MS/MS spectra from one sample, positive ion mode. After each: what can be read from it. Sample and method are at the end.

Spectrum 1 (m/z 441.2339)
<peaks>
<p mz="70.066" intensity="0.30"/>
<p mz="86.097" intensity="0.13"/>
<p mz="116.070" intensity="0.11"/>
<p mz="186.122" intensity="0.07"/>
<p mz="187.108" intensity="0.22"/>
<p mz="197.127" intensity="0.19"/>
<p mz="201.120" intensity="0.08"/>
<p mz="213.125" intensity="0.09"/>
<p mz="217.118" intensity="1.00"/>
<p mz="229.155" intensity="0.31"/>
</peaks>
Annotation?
Main product ions: 229.155 C11H21N2O3+, 217.118 C9H17N2O4+. Ion C20H33N4O7+, likely [M+H]+ of C20H32N4O7; structure open. Retention time: 181 s.

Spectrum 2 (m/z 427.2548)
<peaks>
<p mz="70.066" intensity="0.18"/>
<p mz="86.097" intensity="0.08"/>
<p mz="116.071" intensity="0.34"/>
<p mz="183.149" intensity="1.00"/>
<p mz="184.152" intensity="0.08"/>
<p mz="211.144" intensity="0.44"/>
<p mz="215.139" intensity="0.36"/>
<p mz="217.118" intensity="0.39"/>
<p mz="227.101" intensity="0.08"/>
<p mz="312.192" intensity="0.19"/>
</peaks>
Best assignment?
Fragment formulas: 312.192 C15H26N3O4+, 217.118 C9H17N2O4+, 215.139 C10H19N2O3+, 211.144 C11H19N2O2+, 183.149 C10H19N2O+, 116.071 C5H10NO2+. Ion C20H35N4O6+, likely [M+H]+ of C20H34N4O6; structure open. Retention time: 142 s.

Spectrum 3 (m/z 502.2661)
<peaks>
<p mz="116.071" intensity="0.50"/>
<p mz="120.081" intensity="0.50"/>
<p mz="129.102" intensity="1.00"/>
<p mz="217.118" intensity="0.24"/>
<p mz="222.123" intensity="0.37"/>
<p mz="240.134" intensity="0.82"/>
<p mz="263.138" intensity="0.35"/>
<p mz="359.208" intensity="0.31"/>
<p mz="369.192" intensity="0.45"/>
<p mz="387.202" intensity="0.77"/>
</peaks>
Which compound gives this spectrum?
Peaks explained: 240.134 C11H18N3O3+, 129.102 C6H13N2O+. Ion C25H36N5O6+, likely [M+H]+ of C25H35N5O6; structure open. Retention time: 180 s.

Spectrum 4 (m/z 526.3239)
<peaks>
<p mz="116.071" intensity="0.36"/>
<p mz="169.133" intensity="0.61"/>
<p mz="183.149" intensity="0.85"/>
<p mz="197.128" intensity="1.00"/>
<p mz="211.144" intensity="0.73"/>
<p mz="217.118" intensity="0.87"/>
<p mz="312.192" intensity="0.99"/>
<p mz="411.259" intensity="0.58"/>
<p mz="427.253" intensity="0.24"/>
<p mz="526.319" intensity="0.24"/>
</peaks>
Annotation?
Assigned ions: 312.192 C15H26N3O4+, 217.118 C9H17N2O4+, 197.128 C10H17N2O2+, 183.149 C10H19N2O+. Ion C25H44N5O7+, likely [M+H]+ of C25H43N5O7; structure open. Retention time: 176 s.

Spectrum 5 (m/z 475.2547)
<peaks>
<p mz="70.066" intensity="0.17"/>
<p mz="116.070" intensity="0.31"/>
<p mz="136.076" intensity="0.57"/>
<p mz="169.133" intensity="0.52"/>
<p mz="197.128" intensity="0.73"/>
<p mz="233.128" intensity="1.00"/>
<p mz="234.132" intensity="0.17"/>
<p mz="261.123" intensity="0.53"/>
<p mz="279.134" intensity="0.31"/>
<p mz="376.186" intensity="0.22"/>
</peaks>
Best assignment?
Peaks explained: 233.128 C13H17N2O2+, 197.128 C10H17N2O2+, 136.076 C8H10NO+. Ion C24H35N4O6+, likely [M+H]+ of C24H34N4O6; structure open. Likely class: Polypeptides. Retention time: 170 s.
Ranked candidates for C24H34N4O6 [M+H]+: CC(C)C(N)C(=O)N1CCCC1C(=O)NC(Cc1ccc(O)cc1)C(=O)N1CCCC1C(=O)O (in silico): 23% | other: 77%

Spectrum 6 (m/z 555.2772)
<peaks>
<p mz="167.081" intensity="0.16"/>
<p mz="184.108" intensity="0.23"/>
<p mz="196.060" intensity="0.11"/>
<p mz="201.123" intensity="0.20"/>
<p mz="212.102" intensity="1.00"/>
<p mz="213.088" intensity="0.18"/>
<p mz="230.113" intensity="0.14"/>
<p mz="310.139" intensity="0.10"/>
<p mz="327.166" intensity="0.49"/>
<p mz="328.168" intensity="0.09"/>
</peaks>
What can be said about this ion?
Assigned ions: 230.113 C9H16N3O4+, 213.088 C10H9N6+, 212.102 C9H14N3O3+, 201.123 C9H17N2O3+, 184.108 C8H14N3O2+, 167.081 C8H11N2O2+. Ion C24H39N6O9+, likely [M+H]+ of C24H38N6O9; structure open. Retention time: 159 s.
Ranked candidates for C24H38N6O9 [M+H]+: CCC(C)C(NC(=O)C(N)CC(=O)O)C(=O)N1CCCC1C(=O)NC(CC(N)=O)C(=O)N1CCCC1C(=O)O (in silico): 7% | CC(C)CC(NC(=O)C(N)CC(=O)O)C(=O)N1CCCC1C(=O)NC(CC(N)=O)C(=O)N1CCCC1C(=O)O (in silico): 3% | other: 90%

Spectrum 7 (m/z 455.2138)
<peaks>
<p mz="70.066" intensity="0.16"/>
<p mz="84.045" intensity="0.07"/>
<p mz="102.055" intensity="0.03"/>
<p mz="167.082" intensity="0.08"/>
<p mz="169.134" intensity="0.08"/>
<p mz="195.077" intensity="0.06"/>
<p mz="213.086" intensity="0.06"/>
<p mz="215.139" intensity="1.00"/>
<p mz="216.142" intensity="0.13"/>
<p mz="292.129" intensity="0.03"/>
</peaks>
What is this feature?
Peaks explained: 215.139 C10H19N2O3+, 70.066 C4H8N+. Ion C20H31N4O8+, likely [M+H]+ of C20H30N4O8; structure open. Retention time: 143 s.
Ranked candidates for C20H30N4O8 [M+H]+: CC(C)C(NC(=O)C1CCCN1C(=O)C(CCC(=O)O)NC(=O)C1CCC(=O)N1)C(=O)O (in silico): 22% | other: 78%

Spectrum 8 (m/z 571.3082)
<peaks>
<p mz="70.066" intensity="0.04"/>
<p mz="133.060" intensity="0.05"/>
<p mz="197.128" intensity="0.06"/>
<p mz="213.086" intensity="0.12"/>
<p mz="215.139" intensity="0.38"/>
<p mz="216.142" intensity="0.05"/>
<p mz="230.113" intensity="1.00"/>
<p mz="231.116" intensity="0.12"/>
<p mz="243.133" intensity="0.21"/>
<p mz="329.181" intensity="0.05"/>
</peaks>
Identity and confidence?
Fragment formulas: 243.133 C11H19N2O4+, 230.113 C9H16N3O4+, 215.139 C10H19N2O3+. Ion C25H43N6O9+, likely [M+H]+ of C25H42N6O9; structure open. Likely class: Polypeptides. Retention time: 152 s.
Ranked candidates for C25H42N6O9 [M+H]+: CCC(C)C(NC(=O)C(N)CCC(=O)O)C(=O)NC(C(=O)N1CCCC1C(=O)NC(CC(N)=O)C(=O)O)C(C)C: 49% | other: 51%

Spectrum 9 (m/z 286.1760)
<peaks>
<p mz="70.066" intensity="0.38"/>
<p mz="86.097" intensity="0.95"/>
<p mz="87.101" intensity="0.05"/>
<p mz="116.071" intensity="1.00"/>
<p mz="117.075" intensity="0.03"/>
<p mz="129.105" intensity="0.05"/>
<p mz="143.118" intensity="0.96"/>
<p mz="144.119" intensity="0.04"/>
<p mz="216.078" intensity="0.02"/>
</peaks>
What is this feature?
Assigned ions: 143.118 C7H15N2O+, 116.071 C5H10NO2+, 86.097 C5H12N+. Ion C13H24N3O4+, likely [M+H]+ of C13H23N3O4; structure open. Retention time: 133 s.
Ranked candidates for C13H23N3O4 [M+H]+: Gly-Ile-Pro, CCC(C)C(NC(=O)CN)C(=O)N1CCCC1C(=O)O: 46% | Gly-Leu-Pro, CC(C)CC(NC(=O)CN)C(=O)N1CCCC1C(=O)O: 4% | other: 50%

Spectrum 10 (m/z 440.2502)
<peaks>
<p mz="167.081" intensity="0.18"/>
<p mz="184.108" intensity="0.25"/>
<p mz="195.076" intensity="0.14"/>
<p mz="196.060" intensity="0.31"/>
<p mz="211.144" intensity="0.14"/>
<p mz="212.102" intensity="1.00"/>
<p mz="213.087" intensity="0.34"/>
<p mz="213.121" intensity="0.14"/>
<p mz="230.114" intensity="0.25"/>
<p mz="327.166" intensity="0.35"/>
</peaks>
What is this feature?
Fragment formulas: 327.166 C14H23N4O5+, 213.087 C9H13N2O4+, 212.102 C9H14N3O3+, 196.060 C9H10NO4+. Ion C20H34N5O6+, likely [M+H]+ of C20H33N5O6; structure open. Retention time: 140 s.
Ranked candidates for C20H33N5O6 [M+H]+: CCC(C)C(N)C(=O)N1CCCC1C(=O)NC(CC(N)=O)C(=O)N1CCCC1C(=O)O (in silico): 7% | CC(C)CC(N)C(=O)N1CCCC1C(=O)NC(CC(N)=O)C(=O)N1CCCC1C(=O)O (in silico): 5% | other: 88%

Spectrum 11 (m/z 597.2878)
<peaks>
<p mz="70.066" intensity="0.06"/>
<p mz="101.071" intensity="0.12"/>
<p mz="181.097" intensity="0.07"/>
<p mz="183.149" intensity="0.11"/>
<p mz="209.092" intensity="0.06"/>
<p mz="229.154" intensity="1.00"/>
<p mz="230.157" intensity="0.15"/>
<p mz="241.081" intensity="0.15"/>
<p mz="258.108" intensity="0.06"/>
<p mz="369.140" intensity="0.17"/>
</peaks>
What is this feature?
Main product ions: 369.140 C15H21N4O7+, 229.154 C11H21N2O3+. Ion C26H41N6O10+, likely [M+H]+ of C26H40N6O10; structure open. Retention time: 169 s.
Ranked candidates for C26H40N6O10 [M+H]+: CCC(C)C(NC(=O)C1CCCN1C(=O)C(CCC(N)=O)NC(=O)C(CCC(=O)O)NC(=O)C1CCC(=O)N1)C(=O)O (in silico): 11% | CC(C)CC(NC(=O)C1CCCN1C(=O)C(CCC(N)=O)NC(=O)C(CCC(=O)O)NC(=O)C1CCC(=O)N1)C(=O)O (in silico): 3% | other: 86%

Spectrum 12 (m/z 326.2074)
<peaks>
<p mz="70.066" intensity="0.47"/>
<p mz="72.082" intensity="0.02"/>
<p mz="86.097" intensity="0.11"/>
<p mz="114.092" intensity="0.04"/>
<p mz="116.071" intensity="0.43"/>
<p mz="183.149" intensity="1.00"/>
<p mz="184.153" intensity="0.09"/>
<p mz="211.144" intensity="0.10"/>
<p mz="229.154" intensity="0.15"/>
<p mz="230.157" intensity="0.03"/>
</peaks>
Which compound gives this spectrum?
Fragment formulas: 183.149 C10H19N2O+, 116.071 C5H10NO2+, 70.066 C4H8N+. Ion C16H28N3O4+, likely [M+H]+ of C16H27N3O4; structure open. Retention time: 143 s.
Ranked candidates for C16H27N3O4 [M+H]+: Pro-Leu-Pro, CC(C)CC(NC(=O)C1CCCN1)C(=O)N1CCCC1C(=O)O: 21% | Pro-Ile-Pro, CCC(C)C(NC(=O)C1CCCN1)C(=O)N1CCCC1C(=O)O: 18% | other: 61%

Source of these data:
Sample origin: Homo sapiens
Mass spectrometer: maXis
Material: milk feed
Method: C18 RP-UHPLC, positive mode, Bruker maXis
Clinical group: preterm infant
Title: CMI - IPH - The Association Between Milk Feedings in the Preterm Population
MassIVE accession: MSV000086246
